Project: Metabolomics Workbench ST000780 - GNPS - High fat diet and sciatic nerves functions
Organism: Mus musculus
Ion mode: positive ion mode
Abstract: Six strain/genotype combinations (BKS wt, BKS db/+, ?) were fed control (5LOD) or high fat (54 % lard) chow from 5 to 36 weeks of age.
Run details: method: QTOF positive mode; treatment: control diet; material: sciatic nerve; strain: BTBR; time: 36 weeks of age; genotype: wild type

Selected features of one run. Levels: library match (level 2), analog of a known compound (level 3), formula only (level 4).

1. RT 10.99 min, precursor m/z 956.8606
(599.500 41)
(601.517 222) "C39H69O4+"
(603.533 45) "C39H71O4+"
(629.548 122) "C41H73O4+"
(631.563 65) "C41H75O4+"
(655.564 29) "C43H75O4+"
(657.579 336) "C43H77O4+"
(659.595 270) "C43H79O4+"
(939.833 112)
(956.857 999) "C61H114NO6+ (precursor)"
-> Formula only (level 4): ion C61H114NO6+; adduct uncertain.

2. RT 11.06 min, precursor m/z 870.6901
(184.074 536) "C5H15NO4P+"
(571.471 254)
(573.486 999) "C37H65O4+"
(573.558 428)
(575.503 340) "C37H67O4+"
(581.538 207)
(582.544 208) "C36H72NO4+"
(597.489 146) "C32H70O7P+"
(599.500 814)
(853.727 466)
-> Level 3: PC 42:2 | C50H96NO8P | [M+H]+.

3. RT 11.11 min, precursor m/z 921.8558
(577.517 38)
(578.520 70) "C36H68NO4+"
(605.547 55) "C34H73N2O6+"
(606.549 93) "C38H72NO4+"
(619.564 46)
(620.567 114) "C39H74NO4+"
(621.577 90)
(622.581 152) "C39H76NO4+"
(648.596 92) "C41H78NO4+"
(921.856 999) "C57H113N2O6+ (precursor)"
-> Ion formula probably C57H113N2O6+. This ion alone may not settle the call. Estimated probability 0.79.

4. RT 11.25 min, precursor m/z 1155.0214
(573.484 60)
(575.503 92)
(599.500 55)
(601.518 160)
(603.532 136)
(855.742 318) "C55H99O6+"
(857.760 69) "C55H101O6+"
(881.757 187) "C57H101O6+"
(883.771 84) "C56H101NO6+•"
(1155.023 999) "C73H136NO8+ (precursor)"
-> Ion formula C73H136NO8+; adduct and structure open. Estimated probability 0.99.

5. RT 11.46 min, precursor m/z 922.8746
(537.486 38) "C34H65O4+"
(551.502 35) "C35H67O4+"
(607.566 52) "C39H75O4+"
(621.581 108) "C40H77O4+"
(635.595 31) "C41H79O4+"
(649.612 151) "C42H81O4+"
(663.628 56) "C43H83O4+"
(677.643 46) "C44H85O4+"
(840.778 33)
(922.862 999)
-> [M+NH4]+ of TG 55:0, C58H112O6 (rule-based lipid annotation).

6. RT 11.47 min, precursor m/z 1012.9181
(195.037 49)
(573.486 19) "C37H65O4+"
(599.500 34)
(601.518 90) "C39H69O4+"
(627.537 14) "C41H71O4+"
(713.642 142) "C47H85O4+"
(715.659 182) "C47H87O4+"
(741.669 38) "C48H87NO4+•"
(995.900 58) "C65H119O6+ loss of NH3"
(1012.921 999) "C65H122NO6+ (precursor)"
-> Precursor ion composition C65H122NO6+; no structure assigned.

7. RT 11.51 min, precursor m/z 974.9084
(575.501 52)
(589.519 12)
(603.532 196)
(675.623 439) "C43H81NO4+•"
(677.641 31)
(689.632 14)
(701.648 29) "C46H85O4+"
(703.657 46) "C46H87O4+"
(957.875 10)
(974.907 999) "C62H120NO6+ (precursor)"
-> Ion formula C62H120NO6+; adduct and structure open. Estimated probability 1.00.

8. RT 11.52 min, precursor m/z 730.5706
(265.252 18) "C18H33O+"
(294.312 18)
(307.298 22)
(339.289 579) "C21H39O3+"
(340.290 19)
(392.292 229) "C20H43NO4P+"
(462.295 30)
(589.548 81)
(712.567 29) "C41H79NO6P+ loss of H2O"
(730.568 999)
-> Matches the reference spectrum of PE O-36:2: C41H80NO7P, ion [M+H]+.

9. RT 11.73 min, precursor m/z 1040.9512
(195.037 29)
(573.488 67) "C37H65O4+"
(601.518 115) "C39H69O4+"
(741.676 127) "C49H89O4+"
(743.688 176) "C49H91O4+"
(769.706 61) "C51H93O4+"
(846.685 32)
(882.759 12)
(1023.930 47) "C67H123O6+ loss of NH3"
(1040.955 999) "C67H126NO6+ (precursor)"
-> C67H126NO6+; most likely C67H122O6 as [M+NH4]+. No structure assigned. Estimated probability 0.97.

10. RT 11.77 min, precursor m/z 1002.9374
(575.502 13)
(577.521 17) "C37H69O4+"
(603.532 184) "C39H71O4+"
(617.550 12)
(631.563 16)
(689.638 10)
(703.654 410) "C45H85NO4+•"
(729.667 30)
(731.688 23)
(1002.937 999) "C64H124NO6+ (precursor)"
-> Ion formula C64H124NO6+; adduct and structure open. Likely class: Glycerolipids. Estimated probability 0.99.

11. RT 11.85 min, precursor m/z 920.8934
(577.522 174)
(591.571 431) "C39H75O3+"
(593.586 228) "C39H77O3+"
(619.599 177)
(621.616 810) "C41H81O3+"
(647.632 848) "C43H83O3+"
(649.648 107) "C43H85O3+"
(835.665 103)
(903.871 195) "C59H115O5+ loss of NH3"
(920.894 999) "C59H118NO5+ (precursor)"
-> Ion formula probably C59H118NO5+.

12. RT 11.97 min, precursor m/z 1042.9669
(547.471 36)
(575.500 118)
(603.533 82) "C39H71O4+"
(743.688 265) "C49H91O4+"
(745.704 44) "C49H93O4+"
(769.706 46) "C51H93O4+"
(771.720 148) "C51H95O4+"
(799.755 7)
(1025.940 28)
(1042.970 999) "C67H128NO6+ (precursor)"
-> Ion formula probably C67H128NO6+.

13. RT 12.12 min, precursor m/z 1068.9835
(195.036 16)
(573.487 84)
(601.518 78) "C39H69O4+"
(769.700 89) "C50H91NO4+•"
(771.721 167) "C51H95O4+"
(795.719 12)
(797.735 110) "C53H97O4+"
(874.715 52)
(1051.954 34)
(1068.984 999) "C69H130NO6+ (precursor)"
-> Ion formula C69H130NO6+; adduct and structure open. Estimated probability 0.92.

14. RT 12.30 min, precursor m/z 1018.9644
(523.471 26)
(577.514 35)
(605.543 44) "C38H71NO4+•"
(633.581 115) "C41H77O4+"
(661.610 34)
(689.640 117)
(717.672 58)
(719.689 158) "C47H91O4+"
(745.704 122) "C49H93O4+"
(1018.967 999) "C65H128NO6+ (precursor)"
-> Level 4: C65H128NO6+.

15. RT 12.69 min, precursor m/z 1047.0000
(523.469 36)
(551.503 75)
(577.518 62) "C37H69O4+"
(661.606 86) "C42H79NO4+•"
(689.645 63) "C45H85O4+"
(747.718 100)
(773.737 226) "C51H97O4+"
(801.757 47) "C52H99NO4+•"
(852.708 96)
(1047.002 999) "C67H132NO6+ (precursor)"
-> Ion formula C67H132NO6+; adduct and structure open. Estimated probability 0.91.

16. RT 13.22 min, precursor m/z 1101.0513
(549.485 9)
(577.514 203)
(603.532 13)
(799.751 11) "C53H99O4+"
(801.762 232) "C52H99NO4+•"
(827.778 232) "C54H101NO4+•"
(829.800 11) "C55H105O4+"
(906.758 47)
(1084.019 16)
(1101.048 999) "C71H138NO6+ (precursor)"
-> Ion formula C71H138NO6+; adduct and structure open. Estimated probability 0.92.

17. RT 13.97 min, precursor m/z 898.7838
(184.074 17)
(207.999 14)
(599.502 197) "C39H67O4+"
(601.518 268) "C39H69O4+"
(603.535 33) "C39H71O4+"
(713.635 27) "C46H83NO4+•"
(838.678 13)
(881.580 11)
(881.755 88)
(898.776 999)
-> Precursor ion composition C57H104NO6+; no structure assigned.
